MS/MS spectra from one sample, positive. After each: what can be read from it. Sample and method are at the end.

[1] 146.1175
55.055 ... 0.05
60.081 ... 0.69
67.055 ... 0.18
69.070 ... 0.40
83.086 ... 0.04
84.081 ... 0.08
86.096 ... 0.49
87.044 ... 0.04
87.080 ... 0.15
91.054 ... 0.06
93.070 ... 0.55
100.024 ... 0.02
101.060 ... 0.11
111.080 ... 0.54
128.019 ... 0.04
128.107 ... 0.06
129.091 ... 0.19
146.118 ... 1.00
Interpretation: The ion is C7H16NO2+. tR 0.3 min.
Peak formulas, by exact mass: 55.055: C4H7+ (loss of C3H9NO2); 67.055: C5H7+ (loss of C2H9NO2); 69.070: C5H9+ (loss of C2H7NO2); 83.086: C6H11+ (loss of CH5NO2); 87.044: C4H7O2+ (loss of C3H9N); 87.080: C5H11O+ (loss of C2H5NO); 93.070: C7H9+ (loss of 2 H2O + NH3); 101.060: C5H9O2+ (loss of C2H7N); 111.080: C7H11O+ (loss of H2O + NH3); 129.091: C7H13O2+ (loss of NH3); 146.118: C7H16NO2+ (precursor)

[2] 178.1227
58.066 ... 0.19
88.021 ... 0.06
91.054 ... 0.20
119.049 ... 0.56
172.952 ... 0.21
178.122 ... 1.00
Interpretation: The ion is C11H16NO+. tR 0.5 min.
Peak formulas, by exact mass: 58.066: C3H8N+ (loss of C8H8O); 91.054: C7H7+ (loss of C4H9NO); 119.049: C8H7O+ (loss of C3H9N); 178.122: C11H16NO+ (precursor)
Structure candidates for C11H16NO [M]+, most likely first: (3-formylphenyl)methyl-trimethylazanium, C[N+](C)(C)Cc1cccc(C=O)c1: 0.34; (2-formylphenyl)methyl-trimethylazanium, C[N+](C)(C)Cc1ccccc1C=O: 0.27; trimethyl(phenacyl)azanium, C[N+](C)(C)CC(=O)c1ccccc1: 0.16; (4-formylphenyl)methyl-trimethylazanium, C[N+](C)(C)Cc1ccc(C=O)cc1: 0.04; other: 0.19

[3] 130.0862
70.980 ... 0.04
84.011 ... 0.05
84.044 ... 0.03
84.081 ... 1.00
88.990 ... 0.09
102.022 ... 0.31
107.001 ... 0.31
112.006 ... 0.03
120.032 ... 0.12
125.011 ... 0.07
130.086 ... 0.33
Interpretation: Ion C6H12NO2+, likely [M+H]+ of C6H11NO2; structure open. tR 0.2 min.
Peak formulas, by exact mass: 84.081: C5H10N+ (loss of CH2O2); 130.086: C6H12NO2+ (precursor)
Structure candidates for C6H11NO2 [M+H]+, most likely first: Pipecolic acid, O=C(O)C1CCCCN1: 0.12; cycloleucine, NC1(C(=O)O)CCCC1: 0.05; 2-iminohexanoic acid, CCCCC(=N)C(=O)O: 0.03; other: 0.80

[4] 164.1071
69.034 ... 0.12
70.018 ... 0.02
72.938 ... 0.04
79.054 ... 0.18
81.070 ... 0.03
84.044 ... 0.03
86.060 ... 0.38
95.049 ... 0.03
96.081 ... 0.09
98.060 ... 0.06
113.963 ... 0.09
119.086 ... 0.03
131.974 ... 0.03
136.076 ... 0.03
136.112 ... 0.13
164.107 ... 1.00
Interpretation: The ion is C10H14NO+. tR 2.7 min.
Peak formulas, by exact mass: 69.034: C4H5O+ (loss of C6H9N); 79.054: C6H7+ (loss of C4H7NO); 81.070: C6H9+ (loss of C4H5NO); 84.044: C4H6NO+ (loss of C6H8); 86.060: C4H8NO+ (loss of C6H6); 95.049: C6H7O+ (loss of C4H7N); 96.081: C6H10N+ (loss of C4H4O); 98.060: C5H8NO+ (loss of C5H6); 119.086: C9H11+ (loss of CH3NO); 136.076: C8H10NO+ (loss of C2H4); 136.112: C9H14N+ (loss of CO); 164.107: C10H14NO+ (precursor)

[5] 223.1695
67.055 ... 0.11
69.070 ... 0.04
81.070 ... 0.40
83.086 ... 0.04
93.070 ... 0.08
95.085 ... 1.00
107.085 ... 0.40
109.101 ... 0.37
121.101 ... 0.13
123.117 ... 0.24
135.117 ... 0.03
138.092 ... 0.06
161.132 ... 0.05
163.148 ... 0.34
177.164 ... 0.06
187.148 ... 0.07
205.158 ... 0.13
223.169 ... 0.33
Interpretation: The ion is C14H23O2+. tR 2.6 min.
Peak formulas, by exact mass: 67.055: C5H7+ (loss of C9H16O2); 69.070: C5H9+ (loss of C9H14O2); 81.070: C6H9+ (loss of C8H14O2); 93.070: C7H9+ (loss of C7H14O2); 95.085: C7H11+ (loss of C7H12O2); 107.085: C8H11+ (loss of C6H12O2); 109.101: C8H13+ (loss of C6H10O2); 121.101: C9H13+ (loss of C5H10O2); 123.117: C9H15+ (loss of C5H8O2); 161.132: C12H17+ (loss of C2H6O2); 163.148: C12H19+ (loss of C2H4O2); 177.164: C13H21+ (loss of CH2O2); 187.148: C14H19+ (loss of 2 H2O); 205.158: C14H21O+ (loss of H2O); 223.169: C14H23O2+ (precursor)

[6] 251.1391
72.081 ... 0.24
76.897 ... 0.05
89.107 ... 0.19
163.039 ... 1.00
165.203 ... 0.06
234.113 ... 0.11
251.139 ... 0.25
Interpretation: Caffeoyl putrescin, NCCCCNC(=O)C=Cc1ccc(O)c(O)c1; C13H18N2O3, [M+H]+. No standard was run. Class: Cinnamic acids and derivatives. tR 0.5 min.
Peak formulas, by exact mass: 72.081: C4H10N+ (loss of C9H9NO3); 89.107: C4H13N2+ (loss of C9H6O3); 163.039: C9H7O3+ caffeoyl acylium; 234.113: C13H16NO3+ (loss of NH3); 251.139: C13H19N2O3+ (precursor)
Structure candidates for C13H18N2O3 [M+H]+, most likely first: Caffeoyl putrescin, NCCCCNC(=O)C=Cc1ccc(O)c(O)c1: 0.99; other: 0.01

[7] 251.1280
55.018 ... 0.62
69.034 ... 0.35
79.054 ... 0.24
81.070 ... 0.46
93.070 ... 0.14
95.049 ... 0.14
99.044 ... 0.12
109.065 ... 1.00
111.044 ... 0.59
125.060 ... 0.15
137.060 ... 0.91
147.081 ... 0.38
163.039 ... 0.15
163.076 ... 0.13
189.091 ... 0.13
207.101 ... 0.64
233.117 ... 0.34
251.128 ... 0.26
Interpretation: The ion is C14H19O4+. tR 1.2 min.
Peak formulas, by exact mass: 55.018: C3H3O+ (loss of C11H16O3); 69.034: C4H5O+ (loss of C10H14O3); 79.054: C6H7+ (loss of C8H12O4); 81.070: C6H9+ (loss of C8H10O4); 93.070: C7H9+ (loss of C7H10O4); 95.049: C6H7O+ (loss of C8H12O3); 99.044: C5H7O2+ (loss of C9H12O2); 109.065: C7H9O+ (loss of C7H10O3); 111.044: C6H7O2+ (loss of C8H12O2); 125.060: C7H9O2+ (loss of C7H10O2); 137.060: C8H9O2+ (loss of C6H10O2); 147.081: C10H11O+ (loss of C4H8O3); 163.039: C9H7O3+ (loss of C5H12O); 163.076: C10H11O2+ (loss of C4H8O2); 189.091: C12H13O2+ (loss of C2H6O2); 207.101: C12H15O3+ (loss of C2H4O); 233.117: C14H17O3+ (loss of H2O); 251.128: C14H19O4+ (precursor)

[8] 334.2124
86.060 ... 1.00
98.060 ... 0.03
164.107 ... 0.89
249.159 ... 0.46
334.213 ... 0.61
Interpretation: Ion C18H28N3O3+, likely [M+H]+ of C18H27N3O3; structure open. tR 2.5 min.
Peak formulas, by exact mass: 86.060: C4H8NO+; 164.107: C10H14NO+ (loss of C8H14N2O2); 249.159: C14H21N2O2+ (loss of C4H7NO); 334.213: C18H28N3O3+ (precursor)

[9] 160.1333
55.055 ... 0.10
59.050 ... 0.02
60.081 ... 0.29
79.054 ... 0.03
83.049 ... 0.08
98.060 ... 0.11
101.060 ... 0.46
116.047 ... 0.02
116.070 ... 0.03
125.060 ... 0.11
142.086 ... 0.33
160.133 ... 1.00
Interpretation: The ion is C8H18NO2+. tR 0.3 min.
Peak formulas, by exact mass: 55.055: C4H7+ (loss of C4H11NO2); 59.050: C3H7O+ (loss of C5H11NO); 60.081: C3H10N+ (loss of C5H8O2); 79.054: C6H7+ (loss of C2H11NO2); 83.049: C5H7O+ (loss of C3H11NO); 98.060: C5H8NO+ (loss of C3H10O); 101.060: C5H9O2+ (loss of C3H9N); 116.070: C5H10NO2+ (loss of C3H8); 160.133: C8H18NO2+ (precursor)

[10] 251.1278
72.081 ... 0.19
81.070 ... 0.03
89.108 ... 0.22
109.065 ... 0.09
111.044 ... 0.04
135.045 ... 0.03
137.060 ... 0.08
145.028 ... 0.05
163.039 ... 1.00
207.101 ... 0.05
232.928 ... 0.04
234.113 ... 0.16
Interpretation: Ion C14H19O4+, likely [M+H]+ of C14H18O4; structure open. Class: Cinnamic acids and derivatives. tR 0.8 min.
Peak formulas, by exact mass: 109.065: C7H9O+ (loss of C7H10O3); 111.044: C6H7O2+ (loss of C8H12O2); 137.060: C8H9O2+ (loss of C6H10O2); 163.039: C9H7O3+ (loss of C5H12O); 207.101: C12H15O3+ (loss of C2H4O)
Structure candidates for C14H18O4 [M+H]+, most likely first: 1-(3,4-dihydroxyphenyl)-5-hydroxyoct-1-en-3-one, CCCC(O)CC(=O)C=Cc1ccc(O)c(O)c1: 0.38; 1-(3,4-dihydroxyphenyl)-8-hydroxyoct-1-en-3-one, O=C(C=Cc1ccc(O)c(O)c1)CCCCCO: 0.03; other: 0.59

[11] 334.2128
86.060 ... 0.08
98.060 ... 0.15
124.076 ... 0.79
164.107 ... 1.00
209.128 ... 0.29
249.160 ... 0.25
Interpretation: Ion C18H28N3O3+, likely [M+H]+ of C18H27N3O3; structure open. tR 2.9 min.
Peak formulas, by exact mass: 86.060: C4H8NO+; 98.060: C5H8NO+; 124.076: C7H10NO+; 164.107: C10H14NO+ (loss of C8H14N2O2); 209.128: C11H17N2O2+ (loss of C7H11NO); 249.160: C14H21N2O2+ (loss of C4H7NO)
Structure candidates for C18H27N3O3 [M+H]+, most likely first: O=C1CCCN1C=CCC(CCN1CCCC1=O)N1CCCC1=O (in silico): 0.07; O=C1CCCN1C1CC(N2CCCC2=O)CC(N2CCCC2=O)C1 (in silico): 0.03; other: 0.90

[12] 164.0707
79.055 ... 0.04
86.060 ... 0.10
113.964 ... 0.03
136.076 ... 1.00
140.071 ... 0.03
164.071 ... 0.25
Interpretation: The ion is C9H10NO2+. tR 2.9 min.
Peak formulas, by exact mass: 136.076: C8H10NO+ (loss of CO); 164.071: C9H10NO2+ (precursor)

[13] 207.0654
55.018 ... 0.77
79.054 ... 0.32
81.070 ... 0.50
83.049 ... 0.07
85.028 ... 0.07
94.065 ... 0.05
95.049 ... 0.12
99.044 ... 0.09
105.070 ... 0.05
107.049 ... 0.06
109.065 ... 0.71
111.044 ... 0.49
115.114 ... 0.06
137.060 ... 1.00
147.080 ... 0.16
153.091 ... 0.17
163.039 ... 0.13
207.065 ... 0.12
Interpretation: The ion is C11H11O4+. tR 1.2 min.
Peak formulas, by exact mass: 55.018: C3H3O+ (loss of C8H8O3); 79.054: C6H7+ (loss of C5H4O4); 83.049: C5H7O+ (loss of C6H4O3); 85.028: C4H5O2+ (loss of C7H6O2); 95.049: C6H7O+ (loss of C5H4O3); 99.044: C5H7O2+ (loss of C6H4O2); 105.070: C8H9+ (loss of C3H2O4); 107.049: C7H7O+ (loss of C4H4O3); 109.065: C7H9O+ (loss of C4H2O3); 111.044: C6H7O2+ (loss of C5H4O2); 137.060: C8H9O2+ (loss of C3H2O2); 163.039: C9H7O3+ (loss of C2H4O); 207.065: C11H11O4+ (precursor)

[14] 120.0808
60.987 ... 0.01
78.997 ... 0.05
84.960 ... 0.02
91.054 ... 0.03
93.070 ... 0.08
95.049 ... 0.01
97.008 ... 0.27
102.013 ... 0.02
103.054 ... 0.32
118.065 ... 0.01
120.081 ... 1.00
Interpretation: The ion is C8H10N+. tR 0.6 min.
Peak formulas, by exact mass: 91.054: C7H7+ (loss of CH3N); 93.070: C7H9+ (loss of HCN); 103.054: C8H7+ (loss of NH3); 120.081: C8H10N+ (precursor)

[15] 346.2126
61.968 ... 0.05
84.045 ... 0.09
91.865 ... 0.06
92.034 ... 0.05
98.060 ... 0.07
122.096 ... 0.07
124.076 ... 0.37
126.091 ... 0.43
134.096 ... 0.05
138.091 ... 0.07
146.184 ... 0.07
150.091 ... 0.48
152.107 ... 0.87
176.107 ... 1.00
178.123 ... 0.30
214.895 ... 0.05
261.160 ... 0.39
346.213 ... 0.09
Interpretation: Tentative composition C19H28N3O3+. tR 2.5 min.
Peak formulas, by exact mass: 84.045: C4H6NO+; 92.034: C2H6NO3+; 98.060: C5H8NO+; 122.096: C8H12N+; 124.076: C7H10NO+; 126.091: C7H12NO+; 134.096: C9H12N+; 138.091: C8H12NO+; 150.091: C9H12NO+ (loss of C10H16N2O2); 152.107: C9H14NO+ (loss of C10H14N2O2); 176.107: C11H14NO+ (loss of C8H14N2O2); 178.123: C11H16NO+ (loss of C8H12N2O2); 261.160: C15H21N2O2+ (loss of C4H7NO); 346.213: C19H28N3O3+ (precursor)

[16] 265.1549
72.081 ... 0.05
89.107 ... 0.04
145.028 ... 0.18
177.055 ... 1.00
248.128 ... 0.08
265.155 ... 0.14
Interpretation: Putatively Feruloylputrescine (C14H20N2O3, [M+H]+): COc1cc(C=CC(=O)NCCCCN)ccc1O A positional isomer or stereoisomer could give the same spectrum. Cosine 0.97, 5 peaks. tR 2.1 min.
Peak formulas, by exact mass: 72.081: C4H10N+ (loss of C10H11NO3); 89.107: C4H13N2+ (loss of C10H8O3); 145.028: C9H5O2+ (loss of C5H16N2O); 177.055: C10H9O3+ feruloyl acylium; 248.128: C14H18NO3+ (loss of NH3); 265.155: C14H21N2O3+ (precursor)

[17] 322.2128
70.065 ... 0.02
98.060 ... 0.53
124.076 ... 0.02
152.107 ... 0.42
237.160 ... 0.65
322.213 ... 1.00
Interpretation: Ion C17H28N3O3+, likely [M+H]+ of C17H27N3O3; structure open. tR 2.6 min.
Peak formulas, by exact mass: 98.060: C5H8NO+; 152.107: C9H14NO+ (loss of C8H14N2O2); 237.160: C13H21N2O2+ (loss of C4H7NO); 322.213: C17H28N3O3+ (precursor)

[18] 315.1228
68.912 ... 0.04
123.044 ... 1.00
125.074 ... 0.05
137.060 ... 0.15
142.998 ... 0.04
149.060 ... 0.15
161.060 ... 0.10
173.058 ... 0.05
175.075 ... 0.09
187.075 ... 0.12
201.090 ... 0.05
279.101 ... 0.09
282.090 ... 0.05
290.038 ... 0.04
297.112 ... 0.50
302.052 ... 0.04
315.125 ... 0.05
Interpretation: Ion C18H19O5+, likely [M+H]+ of C18H18O5; structure open. tR 2.5 min.
Peak formulas, by exact mass: 123.044: C7H7O2+ (loss of C11H12O3); 137.060: C8H9O2+ (loss of C10H10O3); 142.998: C5H3O5+ (loss of C13H16); 149.060: C9H9O2+ (loss of C9H10O3); 161.060: C10H9O2+ (loss of C8H10O3); 175.075: C11H11O2+ (loss of C7H8O3); 187.075: C12H11O2+ (loss of C6H8O3); 279.101: C18H15O3+ (loss of 2 H2O); 297.112: C18H17O4+ (loss of H2O); 315.125: C18H19O5+ (precursor)

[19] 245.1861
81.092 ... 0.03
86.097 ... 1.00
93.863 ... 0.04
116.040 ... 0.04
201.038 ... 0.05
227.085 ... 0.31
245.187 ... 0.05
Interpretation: Ion C12H25N2O3+, likely [M+H]+ of C12H24N2O3; structure open. Class: Carboxylic acids and derivatives. tR 2.4 min.
Peak formulas, by exact mass: 86.097: C5H12N+ (loss of C7H13NO3); 245.187: C12H25N2O3+ (precursor)
Structure candidates for C12H24N2O3 [M+H]+, most likely first: Leucylleucine, CC(C)CC(N)C(=O)NC(CC(C)C)C(=O)O: 0.30; H-Leu-Ile-OH, CCC(C)C(NC(=O)C(N)CC(C)C)C(=O)O: 0.05; H-Ile-Leu-OH, CCC(C)C(N)C(=O)NC(CC(C)C)C(=O)O: 0.05; other: 0.60

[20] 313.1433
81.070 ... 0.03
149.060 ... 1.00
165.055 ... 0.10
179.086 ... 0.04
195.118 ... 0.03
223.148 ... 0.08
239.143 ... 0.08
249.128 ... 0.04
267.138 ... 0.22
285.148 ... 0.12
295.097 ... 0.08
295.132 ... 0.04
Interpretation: The ion is C19H21O4+. tR 3.1 min.
Peak formulas, by exact mass: 149.060: C9H9O2+ (loss of C10H12O2); 165.055: C9H9O3+ (loss of C10H12O); 223.148: C17H19+ (loss of C2H2O4); 239.143: C17H19O+ (loss of C2H2O3); 267.138: C18H19O2+ (loss of CH2O2); 285.148: C18H21O3+ (loss of CO)

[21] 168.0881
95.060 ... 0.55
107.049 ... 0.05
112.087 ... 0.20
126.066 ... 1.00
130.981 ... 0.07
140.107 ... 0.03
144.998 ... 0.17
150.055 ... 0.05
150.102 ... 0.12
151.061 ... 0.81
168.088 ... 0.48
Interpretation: Ion C6H10N5O+, likely [M+H]+ of C6H9N5O; structure open. tR 0.4 min.
Peak formulas, by exact mass: 95.060: C5H7N2+ (loss of CH3N3O); 112.087: C5H10N3+ (loss of CN2O); 126.066: C5H8N3O+ (loss of CH2N2); 151.061: C6H7N4O+ (loss of NH3); 168.088: C6H10N5O+ (precursor)
Structure candidates for C6H9N5O [M+H]+, most likely first: 2-(4-methyl-6-oxo-1H-pyrimidin-2-yl)guanidine, Cc1cc(=O)[nH]c(N=C(N)N)n1: 0.46; 2-Amino-2,3,6,7-tetrahydro-1H-pteridin-4-one, NC1NC(=O)C2=NCCN=C2N1: 0.12; Cc1cnc(N=C(N)N)[nH]c1=O (in silico): 0.03; other: 0.39

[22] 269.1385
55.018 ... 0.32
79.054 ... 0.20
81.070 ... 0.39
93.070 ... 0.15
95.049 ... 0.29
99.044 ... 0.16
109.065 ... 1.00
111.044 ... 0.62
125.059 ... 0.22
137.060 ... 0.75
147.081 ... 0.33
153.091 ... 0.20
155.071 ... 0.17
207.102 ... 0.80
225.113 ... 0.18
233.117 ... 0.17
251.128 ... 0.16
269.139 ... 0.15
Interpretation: The ion is C14H21O5+. tR 1.1 min.
Peak formulas, by exact mass: 55.018: C3H3O+; 79.054: C6H7+ (loss of C8H14O5); 81.070: C6H9+ (loss of C8H12O5); 93.070: C7H9+ (loss of C7H12O5); 95.049: C6H7O+ (loss of C8H14O4); 99.044: C5H7O2+ (loss of C9H14O3); 109.065: C7H9O+ (loss of C7H12O4); 111.044: C6H7O2+ (loss of C8H14O3); 125.059: C7H9O2+ (loss of C7H12O3); 137.060: C8H9O2+ (loss of C6H12O3); 147.081: C10H11O+ (loss of C4H10O4); 153.091: C9H13O2+ (loss of C5H8O3); 155.071: C8H11O3+ (loss of C6H10O2); 207.102: C12H15O3+ (loss of C2H6O2); 225.113: C12H17O4+ (loss of C2H4O); 233.117: C14H17O3+ (loss of 2 H2O); 251.128: C14H19O4+ (loss of H2O); 269.139: C14H21O5+ (precursor)

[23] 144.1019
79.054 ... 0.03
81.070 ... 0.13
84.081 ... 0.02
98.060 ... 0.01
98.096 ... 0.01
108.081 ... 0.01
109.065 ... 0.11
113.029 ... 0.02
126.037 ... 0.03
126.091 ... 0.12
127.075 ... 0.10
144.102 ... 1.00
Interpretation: The ion is C7H14NO2+. tR 0.3 min.
Peak formulas, by exact mass: 79.054: C6H7+ (loss of CH7NO2); 81.070: C6H9+ (loss of CH5NO2); 84.081: C5H10N+ (loss of C2H4O2); 98.060: C5H8NO+ (loss of C2H6O); 98.096: C6H12N+ (loss of CH2O2); 108.081: C7H10N+ (loss of 2 H2O); 109.065: C7H9O+ (loss of H2O + NH3); 126.091: C7H12NO+ (loss of H2O); 127.075: C7H11O2+ (loss of NH3); 144.102: C7H14NO2+ (precursor)

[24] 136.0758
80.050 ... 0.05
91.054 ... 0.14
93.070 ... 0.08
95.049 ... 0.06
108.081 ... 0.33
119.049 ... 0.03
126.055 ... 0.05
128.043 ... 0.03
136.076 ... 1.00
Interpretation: The ion is C8H10NO+. tR 2.9 min.
Peak formulas, by exact mass: 80.050: C5H6N+ (loss of C3H4O); 91.054: C7H7+ (loss of CH3NO); 93.070: C7H9+ (loss of HNCO); 95.049: C6H7O+ (loss of C2H3N); 108.081: C7H10N+ (loss of CO); 119.049: C8H7O+ (loss of NH3); 136.076: C8H10NO+ (precursor)

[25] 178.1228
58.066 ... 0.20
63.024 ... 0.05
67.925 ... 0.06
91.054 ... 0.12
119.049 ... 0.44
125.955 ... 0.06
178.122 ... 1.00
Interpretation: The ion is C11H16NO+. tR 1.3 min.
Peak formulas, by exact mass: 58.066: C3H8N+ (loss of C8H8O); 91.054: C7H7+ (loss of C4H9NO); 119.049: C8H7O+ (loss of C3H9N); 178.122: C11H16NO+ (precursor)
Structure candidates for C11H16NO [M]+, most likely first: (3-formylphenyl)methyl-trimethylazanium, C[N+](C)(C)Cc1cccc(C=O)c1: 0.34; (2-formylphenyl)methyl-trimethylazanium, C[N+](C)(C)Cc1ccccc1C=O: 0.27; trimethyl(phenacyl)azanium, C[N+](C)(C)CC(=O)c1ccccc1: 0.16; (4-formylphenyl)methyl-trimethylazanium, C[N+](C)(C)Cc1ccc(C=O)cc1: 0.04; other: 0.19

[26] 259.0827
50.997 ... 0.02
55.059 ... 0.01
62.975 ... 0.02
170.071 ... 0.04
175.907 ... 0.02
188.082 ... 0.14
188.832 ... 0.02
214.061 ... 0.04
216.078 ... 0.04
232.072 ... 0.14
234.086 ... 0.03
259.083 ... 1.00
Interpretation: Ion C12H11N4O3+, likely [M+H]+ of C12H10N4O3; structure open. Class: Pteridines and derivatives. tR 2.4 min.
Peak formulas, by exact mass: 170.071: C10H8N3+ (loss of C2H3NO3); 188.082: C10H10N3O+ (loss of C2HNO2); 214.061: C11H8N3O2+ (loss of CH3NO); 216.078: C11H10N3O2+ (loss of HNCO); 232.072: C11H10N3O3+ (loss of HCN); 259.083: C12H11N4O3+ (precursor)
Structure candidates for C12H10N4O3 [M+H]+, most likely first: 8-methoxy-7-methyl-1H-benzo[g]pteridine-2,4-dione, COc1cc2nc3[nH]c(=O)[nH]c(=O)c3nc2cc1C: 0.09; 11-hydroxylumichrome, Cc1cc2nc3[nH]c(=O)[nH]c(=O)c3nc2cc1CO: 0.07; other: 0.84

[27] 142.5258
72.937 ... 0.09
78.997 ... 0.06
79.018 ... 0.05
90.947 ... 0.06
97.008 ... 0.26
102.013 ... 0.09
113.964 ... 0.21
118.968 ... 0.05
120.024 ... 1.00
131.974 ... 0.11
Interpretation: Unknown. tR 2.5 min.

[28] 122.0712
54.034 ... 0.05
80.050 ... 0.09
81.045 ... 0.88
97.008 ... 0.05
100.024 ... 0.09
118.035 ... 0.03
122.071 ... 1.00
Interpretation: The ion is C6H8N3+. tR 0.3 min.
Peak formulas, by exact mass: 54.034: C3H4N+ (loss of C3H4N2); 80.050: C5H6N+ (loss of CH2N2); 81.045: C4H5N2+ (loss of C2H3N); 122.071: C6H8N3+ (precursor)

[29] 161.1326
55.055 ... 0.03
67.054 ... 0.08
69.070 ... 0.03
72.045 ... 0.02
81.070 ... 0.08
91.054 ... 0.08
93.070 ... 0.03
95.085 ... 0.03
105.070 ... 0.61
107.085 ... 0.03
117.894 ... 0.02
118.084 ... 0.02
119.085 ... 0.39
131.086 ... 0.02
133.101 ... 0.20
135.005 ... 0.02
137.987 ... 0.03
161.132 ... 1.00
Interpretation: The ion is C12H17+. tR 2.9 min.
Peak formulas, by exact mass: 55.055: C4H7+ (loss of C8H10); 67.054: C5H7+ (loss of C7H10); 69.070: C5H9+ (loss of C7H8); 81.070: C6H9+ (loss of C6H8); 91.054: C7H7+ (loss of C5H10); 93.070: C7H9+ (loss of C5H8); 95.085: C7H11+ (loss of C5H6); 105.070: C8H9+ (loss of C4H8); 107.085: C8H11+ (loss of C4H6); 119.085: C9H11+ (loss of C3H6); 133.101: C10H13+ (loss of C2H4); 161.132: C12H17+ (precursor)

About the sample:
Source given for the study: environmental samples
Acquired on: Q Exactive
Study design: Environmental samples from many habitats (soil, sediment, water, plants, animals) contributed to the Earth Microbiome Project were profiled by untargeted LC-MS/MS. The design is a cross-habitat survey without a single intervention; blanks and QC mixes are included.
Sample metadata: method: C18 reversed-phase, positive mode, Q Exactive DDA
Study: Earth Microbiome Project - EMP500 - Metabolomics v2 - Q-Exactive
